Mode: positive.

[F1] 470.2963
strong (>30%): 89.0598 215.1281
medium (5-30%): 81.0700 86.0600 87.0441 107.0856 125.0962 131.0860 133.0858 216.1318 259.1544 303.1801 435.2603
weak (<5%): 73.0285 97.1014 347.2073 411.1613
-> Ion C21H44NO10+, likely [M+NH4]+ of C21H40O10; structure open. (p = 0.93). Retention time: 238 s.
Ranked candidates for C21H40O10 [M+NH4]+: O=C(O)CCCCCCCC(=O)OCCOCCOCCOCCOCCOCCO (in silico) (0.19) | other (0.81)

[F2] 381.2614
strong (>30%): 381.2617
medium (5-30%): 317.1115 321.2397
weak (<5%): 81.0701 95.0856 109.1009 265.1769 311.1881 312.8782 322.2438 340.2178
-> Ion C20H38NaO5+, likely [M+Na]+ of C20H38O5; structure open. Likely class: Fatty Acyls. (p = 0.93). Retention time: 453 s.

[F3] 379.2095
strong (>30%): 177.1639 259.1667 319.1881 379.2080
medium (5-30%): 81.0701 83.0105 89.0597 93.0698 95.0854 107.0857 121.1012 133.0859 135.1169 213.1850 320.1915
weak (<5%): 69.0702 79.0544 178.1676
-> Ion C19H32NaO6+, likely [M+Na]+ of C19H32O6; structure open. (p = 0.93). Retention time: 378 s.

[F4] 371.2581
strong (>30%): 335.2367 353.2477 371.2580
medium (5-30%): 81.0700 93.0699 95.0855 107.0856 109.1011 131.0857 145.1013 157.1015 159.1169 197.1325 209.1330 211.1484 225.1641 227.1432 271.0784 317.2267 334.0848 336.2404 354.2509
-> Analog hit: Deoxycholic acid | CC(CCC(=O)O)C1CCC2C3CCC4CC(O)CCC4(C)C3CC(O)C12C | [M+H-H2O]+ | delta -4.0313 | -H4. (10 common, 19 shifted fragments) Ion formula C24H35O3+. Treat the relationship as a lead only. Retention time: 278 s.

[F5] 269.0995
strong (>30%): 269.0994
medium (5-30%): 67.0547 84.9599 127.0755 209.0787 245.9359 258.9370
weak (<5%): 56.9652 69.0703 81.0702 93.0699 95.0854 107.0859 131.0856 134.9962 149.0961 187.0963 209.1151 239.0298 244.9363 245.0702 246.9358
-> Ion C11H18NaO6+, likely [M+Na]+ of C11H18O6; structure open. (p = 0.97). Retention time: 215 s.
Ranked candidates for C11H18O6 [M+Na]+: [3-acetyloxy-2-(acetyloxymethyl)-2-methylpropyl] acetate, CC(=O)OCC(C)(COC(C)=O)COC(C)=O (0.10) | [4-acetyloxy-3-(acetyloxymethyl)butyl] acetate, CC(=O)OCCC(COC(C)=O)COC(C)=O (0.05) | other (0.85)

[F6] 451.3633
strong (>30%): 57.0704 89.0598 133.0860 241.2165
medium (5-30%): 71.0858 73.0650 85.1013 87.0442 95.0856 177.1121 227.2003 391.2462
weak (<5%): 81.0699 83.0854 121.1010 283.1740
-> Level 3: related to the [M+H]+ ion of Laureth-5, CCCCCCCCCCCCOCCOCCOCCOCCOCCO, with +C2H4O (+44.0262 Da). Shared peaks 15, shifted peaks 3. So [M+H]+ of C24H50O7. The scaffold is a hypothesis. Retention time: 421 s.

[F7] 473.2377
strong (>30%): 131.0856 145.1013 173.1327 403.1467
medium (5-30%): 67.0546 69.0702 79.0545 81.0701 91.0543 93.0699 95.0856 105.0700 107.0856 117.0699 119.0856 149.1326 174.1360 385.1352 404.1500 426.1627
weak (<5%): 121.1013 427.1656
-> Ion C23H37O10+, likely [M+H]+ of C23H36O10; structure open. (p = 0.79). Retention time: 326 s.
Ranked candidates for C23H36O10 [M+H]+: C=CCC(CC(CC(CC(CC(C)OC(C)=O)OC(C)=O)OC(C)=O)OC(C)=O)OC(C)=O (0.11) | other (0.89)

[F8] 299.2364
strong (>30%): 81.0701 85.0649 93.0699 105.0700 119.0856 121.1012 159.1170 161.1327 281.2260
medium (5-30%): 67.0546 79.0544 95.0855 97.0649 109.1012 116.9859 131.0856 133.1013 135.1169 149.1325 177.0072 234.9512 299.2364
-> The ion is C21H31O+. (p = 0.99). Retention time: 290 s.

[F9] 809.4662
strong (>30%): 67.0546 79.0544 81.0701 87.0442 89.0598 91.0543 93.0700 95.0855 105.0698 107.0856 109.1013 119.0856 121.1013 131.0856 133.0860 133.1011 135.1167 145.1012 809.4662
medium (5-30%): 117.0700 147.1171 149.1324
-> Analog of 3-Ara-28-Glc-Bayogenin (CC1(C)CCC2(C(=O)OC3OC(CO)C(O)C(O)C3O)CCC3(C)C(=CCC4C5(C)CC(O)C(OC6OCC(O)C(O)C6O)C(C)(CO)C5CCC43C)C2C1); mass difference +26.0157, +C2H2. (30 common, 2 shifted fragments) Formula C43H68O14, [M+H]+. The scaffold is a hypothesis. Retention time: 485 s.

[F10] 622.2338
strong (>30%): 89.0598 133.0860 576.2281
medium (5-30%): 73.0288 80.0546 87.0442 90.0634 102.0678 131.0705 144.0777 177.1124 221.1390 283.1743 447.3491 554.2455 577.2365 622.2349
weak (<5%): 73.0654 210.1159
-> Level 4: C26H40NO16+. Retention time: 249 s.

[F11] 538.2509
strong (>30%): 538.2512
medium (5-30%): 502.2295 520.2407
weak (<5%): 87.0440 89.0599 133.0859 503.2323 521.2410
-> Precursor ion composition C23H40NO13+; no structure assigned. Retention time: 275 s.

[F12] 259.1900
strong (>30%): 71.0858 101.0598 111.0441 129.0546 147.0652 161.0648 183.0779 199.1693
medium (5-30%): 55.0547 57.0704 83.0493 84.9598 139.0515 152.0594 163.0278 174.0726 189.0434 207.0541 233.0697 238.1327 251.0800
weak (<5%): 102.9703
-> Ion C14H27O4+, likely [M+H]+ of C14H26O4; structure open. (p = 0.96). Retention time: 355 s.

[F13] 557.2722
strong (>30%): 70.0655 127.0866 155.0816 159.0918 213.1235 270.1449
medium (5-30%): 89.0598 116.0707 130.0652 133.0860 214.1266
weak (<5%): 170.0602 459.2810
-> Ion C27H37N6O7+, likely [M+H]+ of C27H36N6O7; structure open. Likely class: Polypeptides. (p = 0.99). Retention time: 153 s.
Ranked candidates for C27H36N6O7 [M+H]+: CC(O)C(NC(=O)C(N)Cc1c[nH]c2ccccc12)C(=O)NCC(=O)N1CCCC1C(=O)N1CCCC1C(=O)O (in silico) (0.22) | other (0.78)

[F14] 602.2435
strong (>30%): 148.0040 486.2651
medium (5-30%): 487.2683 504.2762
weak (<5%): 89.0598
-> taurodeoxycholic acid 3-sulfate, CC(CCC(=O)NCCS(=O)(=O)O)C1CCC2C3CCC4CC(OS(=O)(=O)O)CCC4(C)C3CC(O)C12C or a close isomer (C26H45NO9S2, [M+Na]+). Likely class: Steroids and steroid derivatives. (p = 0.97). Retention time: 241 s.
Ranked candidates for C26H45NO9S2 [M+Na]+: taurodeoxycholic acid 3-sulfate, CC(CCC(=O)NCCS(=O)(=O)O)C1CCC2C3CCC4CC(OS(=O)(=O)O)CCC4(C)C3CC(O)C12C (0.35) | Taurochenodeoxycholic acid 3-sulfate, CC(CCC(=O)NCCS(=O)(=O)O)C1CCC2C3C(O)CC4CC(OS(=O)(=O)O)CCC4(C)C3CCC12C (0.08) | Taurochenodeoxycholic acid 7-sulfate, CC(CCC(=O)NCCS(=O)(=O)O)C1CCC2C3C(OS(=O)(=O)O)CC4CC(O)CCC4(C)C3CCC12C (0.05) | other (0.52)

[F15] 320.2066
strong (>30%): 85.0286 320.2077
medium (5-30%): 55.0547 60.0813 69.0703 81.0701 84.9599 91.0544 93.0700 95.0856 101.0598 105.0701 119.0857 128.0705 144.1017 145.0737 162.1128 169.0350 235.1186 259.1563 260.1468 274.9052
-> Lipid: CAR 8:0;O2 (C15H29NO6, [M+H]+). Retention time: 272 s.

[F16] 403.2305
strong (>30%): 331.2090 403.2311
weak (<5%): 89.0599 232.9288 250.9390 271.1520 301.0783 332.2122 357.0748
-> Ion C18H36NaO8+, likely [M+Na]+ of C18H36O8; structure open. (p = 0.93). Retention time: 233 s.
Ranked candidates for C18H36O8 [M+Na]+: CCC(C)COCCOCCOCCOCCOCCOCCC(=O)O (0.39) | CCCCCOCCOCCOCCOCCOCCOCCC(=O)O (0.21) | CC(O)COC(C)COC(C)COC(C)COC(C)COCCC(=O)O (0.05) | other (0.35)

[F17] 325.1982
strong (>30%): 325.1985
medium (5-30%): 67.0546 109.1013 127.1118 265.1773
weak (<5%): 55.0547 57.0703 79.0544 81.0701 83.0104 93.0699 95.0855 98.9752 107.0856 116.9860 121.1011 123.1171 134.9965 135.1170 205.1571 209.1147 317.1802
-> Ion C16H30NaO5+, likely [M+Na]+ of C16H30O5; structure open. (p = 0.98). Retention time: 383 s.

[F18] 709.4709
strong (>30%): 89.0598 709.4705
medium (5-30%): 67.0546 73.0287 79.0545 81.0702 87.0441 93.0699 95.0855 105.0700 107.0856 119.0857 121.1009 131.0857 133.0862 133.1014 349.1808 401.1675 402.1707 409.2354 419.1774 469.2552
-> Ion C34H70NaO13+, likely [M+Na]+ of C34H70O13; structure open. Likely class: Organooxygen compounds. This ion alone may not settle the call. (p = 0.92). Retention time: 374 s.

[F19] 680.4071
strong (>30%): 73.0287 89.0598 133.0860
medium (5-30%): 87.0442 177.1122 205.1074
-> Ion C29H62NO16+, likely [M+NH4]+ of C29H58O16; structure open. Likely class: Carboxylic acids and derivatives. (p = 0.91). Retention time: 205 s.
Ranked candidates for C29H58O16 [M+NH4]+: O=COCCOCCOCCOCCOCCOCCOCCOCCOCCOCCOCCOCCOCCOCCO (in silico) (0.18) | O=C(O)CCOCCOCCOCCOCCOCCOCCOCCOCCOCCOCCOCCOCCOCCO (0.07) | COC(=O)COCCOCCOCCOCCOCCOCCOCCOCCOCCOCCOCCOCCOCCO (0.04) | other (0.71)

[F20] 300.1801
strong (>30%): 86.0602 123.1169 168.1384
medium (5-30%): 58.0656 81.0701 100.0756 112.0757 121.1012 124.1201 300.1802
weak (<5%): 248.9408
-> The ion is C15H26NO5+. (p = 1.00). Retention time: 253 s.

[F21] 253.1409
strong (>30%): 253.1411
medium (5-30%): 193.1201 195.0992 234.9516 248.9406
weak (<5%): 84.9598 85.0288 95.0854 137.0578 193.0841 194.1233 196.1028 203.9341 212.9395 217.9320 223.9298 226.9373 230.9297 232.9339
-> Ion C12H22NaO4+, likely [M+Na]+ of C12H22O4; structure open. (p = 0.91). Retention time: 226 s.

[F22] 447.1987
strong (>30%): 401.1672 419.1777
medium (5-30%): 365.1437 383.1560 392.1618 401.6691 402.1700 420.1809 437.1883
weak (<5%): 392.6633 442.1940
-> No annotation. Retention time: 363 s.

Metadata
Organism: Homo sapiens
Acquired on: Q Exactive
Study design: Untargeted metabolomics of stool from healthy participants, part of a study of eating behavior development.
Material: stool
Method: C18 RP-UHPLC, Q Exactive, positive mode
Extract: ethanol-water (9:1)
Clinical group: healthy
Dataset: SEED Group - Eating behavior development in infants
Tags: Metabolomics
